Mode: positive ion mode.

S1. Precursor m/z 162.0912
**large (50-100%)** 147.0677 [C9H9NO+•]
**medium (10-50%)** 105.0698 [C8H9+ loss of C2H3NO]	131.0728 [C9H9N+•]	135.0803 [C9H11O+ loss of HCN]	136.0796	146.0661	147.0441	148.0731
**small (0-10%)** 118.0650 [C8H8N+ loss of C2H4O]	119.0479	130.0650 [C9H8N+ loss of CH4O]	132.0772	133.0598
Annotation: Composition C10H12NO+; not identified further. May be an in-source fragment. (p = 0.99).

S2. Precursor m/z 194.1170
**large (50-100%)** 135.0437 [C8H7O2+ loss of C3H9N]	162.0909 [C10H12NO+ loss of CH4O]	179.0936 [C10H13NO2+•]
**medium (10-50%)** 89.0595	147.0675 [C9H9NO+•]	162.0672 [C10H10O2+•]	192.1378
**small (0-10%)** 117.0907 [C6H13O2+ loss of C5H3N]	121.0645 [C8H9O+ loss of C3H7NO]	131.0726	133.0645 [C9H9O+ loss of C2H7NO]	135.0800 [C9H11O+ loss of C2H5NO]	137.0594 [C8H9O2+ loss of C3H7N]	138.0672	149.0957 [C10H13O+ loss of CH3NO]	163.0881	177.0905 [C11H13O2+ loss of NH3]	180.0971
Annotation: Composition C11H16NO2+; not identified further. (p = 1.00).

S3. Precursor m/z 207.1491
**large (50-100%)** 122.0963 [C8H12N+ loss of C4H7NO]	136.0755 [C8H10NO+ loss of C4H9N]
**medium (10-50%)** 108.0807 [C7H10N+ loss of C5H9NO]	138.0887
**small (0-10%)** 98.0599 [C5H8NO+]	123.0973	124.1076	137.0761
Annotation: Ion C12H19N2O+, likely [M+H]+ of C12H18N2O; structure open. Likely class: Pyrrolidines. (p = 0.99).
Chance of each structure for C12H18N2O [M+H]+: Oxotremorine, O=C1CCCN1CC#CCN1CCCC1 44% | not listed 56%

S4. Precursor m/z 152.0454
**large (50-100%)** 109.0395 [C5H5N2O+ loss of HNCO]
**medium (10-50%)** 81.0446 [C4H5N2+ loss of C2HNO2]	135.0188
**small (0-10%)** 82.0392 [C3H4N3+ loss of C3H2O2]	93.0208	95.0126 [C5H3O2+ loss of CH3N3]	107.0239 [C5H3N2O+ loss of CH3NO]	110.0403	122.0235	124.0460
Annotation: Ion C6H6N3O2+, likely [M+H]+ of C6H5N3O2; structure open. (p = 1.00).
Chance of each structure for C6H5N3O2 [M+H]+: 5-(furan-2-yl)-1,3,4-oxadiazol-2-amine, Nc1nnc(-c2ccco2)o1 39% | 7-Deazaxanthine, O=c1[nH]c(=O)c2cc[nH]c2[nH]1 15% | 3-(furan-3-yl)-1,4-dihydro-1,2,4-triazol-5-one, O=c1[nH]nc(-c2ccoc2)[nH]1 6% | 5-(furan-3-yl)-1,3,4-oxadiazol-2-amine, Nc1nnc(-c2ccoc2)o1 4% | not listed 36%

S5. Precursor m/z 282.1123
**large (50-100%)** 251.0699 [C16H11O3+ loss of CH5N]
**medium (10-50%)** 239.0699 [C15H11O3+ loss of C2H5N]	252.0734
**small (0-10%)** 181.0645 [C13H9O+]	240.0733
Annotation: Best ion formula, uncertain: C17H16NO3+. (p = 0.78).

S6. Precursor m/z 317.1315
**large (50-100%)** 228.0477 [C13H10NOS+ loss of C4H11NO]
**medium (10-50%)** 84.0810 [C5H10N+]	86.0966 [C5H12N+]	200.0530 [C12H10NS+]	229.0513	242.0635 [C14H12NOS+ loss of C3H9NO]	256.0791 [C15H14NOS+ loss of C2H7NO]	272.0741 [C15H14NO2S+ loss of C2H7N]	286.1135 [C16H18N2OS+•]
**small (0-10%)** 214.0322 [C12H8NOS+]	215.0403	216.0843 [C13H14NS+]	239.0904	254.0600	255.0713	257.0765	299.1216 [C17H19N2OS+ loss of H2O]	300.1288
Annotation: Ion C17H21N2O2S+, likely [M+H]+ of C17H20N2O2S; structure open. (p = 0.82).
Chance of each structure for C17H20N2O2S [M+H]+: Dioxopromethazine, CC(CN1c2ccccc2S(=O)(=O)c2ccccc21)N(C)C 14% | not listed 86%

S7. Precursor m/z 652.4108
**large (50-100%)** 89.0596 [C4H9O2+]	133.0856 [C6H13O3+]
**medium (10-50%)** 87.0439 [C4H7O2+]	177.1118 [C8H17O4+]	635.3831
**small (0-10%)** 131.0700 [C6H11O3+]	134.0911	175.0961 [C8H15O4+]	221.1407	283.1747	636.3866
Annotation: Formula C28H58O15, ion [M+NH4]+. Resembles HO-PEG14-OH (OCCOCCOCCOCCOCCOCCOCCOCCOCCOCCOCCOCCOCCOCCO) but not peak for peak; possibly an isomer.

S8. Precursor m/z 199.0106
**large (50-100%)** 152.0150 [C5H4N4S+•]	153.0228 [C5H5N4S+ loss of CH2S]
**medium (10-50%)** 183.9870 [C5H4N4S2+•]
**small (0-10%)** 154.0189
Annotation: Ion C6H7N4S2+, likely [M+H]+ of C6H6N4S2; structure open. (p = 0.82).

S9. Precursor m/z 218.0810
**large (50-100%)** 203.0577 [C11H9NO3+•]
**medium (10-50%)** 204.0612
Annotation: Ion C12H12NO3+, likely [M+H]+ of C12H11NO3; structure open. (p = 0.99).

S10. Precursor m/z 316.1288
**large (50-100%)** 191.0810 [C10H11N2O2+]
**medium (10-50%)** 143.0812 [C6H11N2O2+]	173.0705 [C10H9N2O+]	174.0621	175.0623 [C10H9NO2+•]	176.0701 [C10H10NO2+]	217.0603 [C11H9N2O3+ loss of C5H9NO]	298.1182 [C16H16N3O3+ loss of H2O]
**small (0-10%)** 126.0546 [C6H8NO2+]	162.0546 [C9H8NO2+]	175.0863 [C10H11N2O+]	180.8988	192.0849	193.0931	299.1215	300.1337
Annotation: Ion C16H18N3O4+, likely [M+H]+ of C16H17N3O4; structure open. Likely class: Indoles and derivatives. (p = 0.91).
Chance of each structure for C16H17N3O4 [M+H]+: Anthramycin, Cc1ccc2c(c1O)NC(O)C1CC(C=CC(N)=O)=CN1C2=O 41% | not listed 59%

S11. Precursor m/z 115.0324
**large (50-100%)** 88.0214 [C3H6NS+ loss of HCN]
**small (0-10%)** 89.0243
Annotation: Ion C4H7N2S+, likely [M+H]+ of C4H6N2S; structure open. (p = 0.92).
Chance of each structure for C4H6N2S [M+H]+: 4-methyl-1,3-thiazol-2-amine, Cc1csc(N)n1 10% | not listed 90%

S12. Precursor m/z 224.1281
**large (50-100%)** 121.0649 [C8H9O+]
**medium (10-50%)** 159.0806 [C11H11O+ loss of CH7NO2]	188.1071 [C12H14NO+ loss of 2 H2O]	206.1176 [C12H16NO2+ loss of H2O]
**small (0-10%)** 122.0683	147.0743	150.0915 [C9H12NO+ loss of C3H6O2]	161.0992	189.1008
Annotation: Composition C12H18NO3+; not identified further. (p = 1.00).

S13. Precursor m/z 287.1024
**large (50-100%)** 269.0916 [C15H13N2O3+ loss of H2O]
**medium (10-50%)** 177.0418 [C9H7NO3+•]	270.0948
**small (0-10%)** 110.0599 [C6H8NO+]
Annotation: Ion C15H15N2O4+, likely [M+H]+ of C15H14N2O4; structure open. (p = 0.87).
Chance of each structure for C15H14N2O4 [M+H]+: O=C(O)C1C2C=CC3(CN(Cc4ccncc4)C(=O)C13)O2 42% | not listed 58%

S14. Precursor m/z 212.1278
**large (50-100%)** 194.1170 [C11H16NO2+ loss of H2O]
**medium (10-50%)** 162.0909 [C10H12NO+ loss of CH6O2]	179.0935 [C10H13NO2+•]	195.1108
**small (0-10%)** 147.0674	163.0846
Annotation: Neutral formula C11H17NO3 ([M+H]+); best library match Methoxamine, SMILES COc1ccc(OC)c(C(O)C(C)N)c1. Class: Benzenoids / Benzene and substituted derivatives.

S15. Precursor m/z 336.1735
**large (50-100%)** 98.0961 [C6H12N+ (piece *C1CCN(C)CC1)]
**small (0-10%)** 99.0972	241.1693 [C16H21N2+ (piece *CCc1ccc2[nH]cc(C3CCN(C)CC3)c2c1)]
Annotation: [M+H]+ of C17H25N3O2S: naratriptan, CNS(=O)(=O)CCc1ccc2[nH]cc(C3CCN(C)CC3)c2c1. Likely class: Indoles and derivatives. (p = 0.90).
Chance of each structure for C17H25N3O2S [M+H]+: naratriptan, CNS(=O)(=O)CCc1ccc2[nH]cc(C3CCN(C)CC3)c2c1 90% | CNS(=O)(=O)Cc1ccc2[nH]cc(CC3CCCCN3C)c2c1 3% | not listed 7%

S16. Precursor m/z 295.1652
**large (50-100%)** 144.1017 [C7H14NO2+]
**medium (10-50%)** 267.1700 [C14H23N2O3+ loss of CO]	277.1544 [C15H21N2O3+ loss of H2O]
**small (0-10%)** 102.0548 [C4H8NO2+]	145.1022	190.0860 [C11H12NO2+]	278.1480
Annotation: Ion C15H23N2O4+, likely [M+H]+ of C15H22N2O4; structure open. (p = 0.98).
Chance of each structure for C15H22N2O4 [M+H]+: CC(C)N(C=O)CC(O)COc1ccc(CC(N)=O)cc1 44% | not listed 56%

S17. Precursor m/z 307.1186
**large (50-100%)** 289.1079 [C17H13N4O+ loss of H2O]
**medium (10-50%)** 290.1111
Annotation: Ion C17H15N4O2+, likely [M+H]+ of C17H14N4O2; structure open. (p = 0.84).

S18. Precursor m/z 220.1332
**large (50-100%)** 119.0490 [C8H7O+]
**medium (10-50%)** 84.0807 [C5H10N+]	91.0541 [C7H7+]	100.0756 [C5H10NO+]	202.1225 [C13H16NO+ loss of H2O]
**small (0-10%)** 120.0524
Annotation: Ion C13H18NO2+, likely [M+H]+ of C13H17NO2; structure open. (p = 0.98).

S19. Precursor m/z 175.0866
**large (50-100%)** 132.0684 [C8H8N2+•]	160.0633 [C9H8N2O+•]
**small (0-10%)** 133.0694	161.0640
Annotation: Ion C10H11N2O+, likely [M+H]+ of C10H10N2O; structure open. (p = 0.98).
Chance of each structure for C10H10N2O [M+H]+: 6-methoxyquinolin-8-amine, COc1cc(N)c2ncccc2c1 36% | not listed 64%

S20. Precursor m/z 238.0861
**large (50-100%)** 92.0493 [C6H6N+]	93.0546	159.0438 [C10H7O2+ loss of C5H5N]
**medium (10-50%)** 89.0595	133.0856	220.0753 [C15H10NO+ loss of H2O]
**small (0-10%)** 80.0494 [C5H6N+]	87.0439	117.0909	160.0473	180.0805 [C13H10N+ loss of C2H2O2]	181.0885	192.0804 [C14H10N+ loss of CH2O2]	193.1428	196.8678	210.0913 [C14H12NO+ loss of CO]	221.0800
Annotation: Ion C15H12NO2+, likely [M+H]+ of C15H11NO2; structure open. (p = 0.95).
Chance of each structure for C15H11NO2 [M+H]+: O=C1c2ccccc2C(=O)C1Cc1cccnc1 (in silico) 11% | 3-[4-(pyridin-3-ylmethyl)phenyl]prop-2-ynoic acid, O=C(O)C#Cc1ccc(Cc2cccnc2)cc1 5% | 4-hydroxy-2-(pyridin-3-ylmethylidene)-3H-inden-1-one, O=C1C(=Cc2cccnc2)Cc2c(O)cccc21 3% | not listed 81%

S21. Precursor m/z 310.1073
**large (50-100%)** 292.0965 [C18H14NO3+ loss of H2O]
**medium (10-50%)** 274.0862 [C18H12NO2+ loss of 2 H2O]	293.1000
**small (0-10%)** 266.1175 [C17H16NO2+ loss of CO2]	294.1094
Annotation: Best ion formula, uncertain: C18H16NO4+. (p = 0.86).

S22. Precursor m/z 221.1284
**large (50-100%)** 136.0754 [C8H10NO+ loss of C4H7NO]
**medium (10-50%)** 138.0871
**small (0-10%)** 86.0599 [C4H8NO+]	108.0806 [C7H10N+]	137.0761
Annotation: Ion C12H17N2O2+, likely [M+H]+ of C12H16N2O2; structure open. (p = 0.94).
Chance of each structure for C12H16N2O2 [M+H]+: 1-[4-(2-oxopyrrolidin-1-yl)but-2-ynyl]pyrrolidin-2-one, O=C1CCCN1CC#CCN1CCCC1=O 16% | CC1=C(C#N)OC(N2CCCC2=O)CC1C 4% | not listed 80%

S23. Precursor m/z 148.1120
**large (50-100%)** 119.0854 [C9H11+ loss of CH3N]
**medium (10-50%)** 120.0835	131.0853 [C10H11+ loss of NH3]
**small (0-10%)** 91.0541 [C7H7+ loss of C3H7N]
Annotation: Composition C10H14N+; not identified further. (p = 0.99).

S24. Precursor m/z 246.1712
**large (50-100%)** 112.1120 [C7H14N+]
**small (0-10%)** 110.0965 [C7H12N+]	113.1122	151.1229 [C9H15N2+ loss of C4H5N3]
Annotation: Best ion formula, uncertain: C13H20N5+. (p = 0.87).

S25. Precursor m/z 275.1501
**large (50-100%)** 232.1079 [C12H14N3O2+ loss of C2H5N]
**medium (10-50%)** 191.0814 [C10H11N2O2+ loss of C4H8N2]	206.0923 [C10H12N3O2+ loss of C4H7N]	233.1113
**small (0-10%)** 260.1267
Annotation: Ion C14H19N4O2+, likely [M+H]+ of C14H18N4O2; structure open. (p = 0.90).

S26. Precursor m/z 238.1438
**large (50-100%)** 164.0704 [C9H10NO2+ loss of C4H10O]
**small (0-10%)** 165.0759	220.1330 [C13H18NO2+ loss of H2O]
Annotation: Ion C13H20NO3+, likely [M+H]+ of C13H19NO3; structure open. (p = 0.96).
Chance of each structure for C13H19NO3 [M+H]+: CC(C)(C)NCC(O)c1ccc(O)c(C=O)c1 49% | CC(C)(C)NC(O)Cc1ccc(O)c(C=O)c1 7% | not listed 44%

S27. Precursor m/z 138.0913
**large (50-100%)** 80.0494 [C5H6N+ loss of C3H6O]	123.0677 [C7H9NO+•]
**medium (10-50%)** 120.0806 [C8H10N+ loss of H2O]
**small (0-10%)** 121.0383	122.0515	124.0697
Annotation: Ion C8H12NO+, likely [M+H]+ of C8H11NO; structure open. (p = 0.95).
Chance of each structure for C8H11NO [M+H]+: 4-Dimethylaminophenol, CN(C)c1ccc(O)cc1 28% | 2-Methoxy-5-methylaniline, COc1ccc(C)cc1N 6% | 2-Ethyl-3-hydroxy-6-methylpyridine, CCc1nc(C)ccc1O 4% | not listed 62%

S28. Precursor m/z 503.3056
**large (50-100%)** 89.0595 [C4H9O2+ (piece *CCOCCO)]	133.0856 [C6H13O3+ (piece *CCOCCOCCO)]
**medium (10-50%)** 87.0438 [C4H7O2+]	177.1118 [C8H17O4+ (piece *CCOCCOCCOCCO)]
**small (0-10%)** 90.0641	131.0673	134.0876	221.1380 [C10H21O5+ (piece *CCOCCOCCOCCOCCO)]
Annotation: Putatively undecaethylene glycol (C22H46O12, [M+H]+): OCCOCCOCCOCCOCCOCCOCCOCCOCCOCCOCCO. Compound class: Organooxygen compounds.

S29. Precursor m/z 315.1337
**large (50-100%)** 109.0761 [C6H9N2+]
**medium (10-50%)** 117.0699 [C9H9+]
**small (0-10%)** 110.0723	145.0649 [C10H9O+]	163.0754 [C10H11O2+]
Annotation: Ion C17H19N2O4+, likely [M+H]+ of C17H18N2O4; structure open. (p = 0.77).
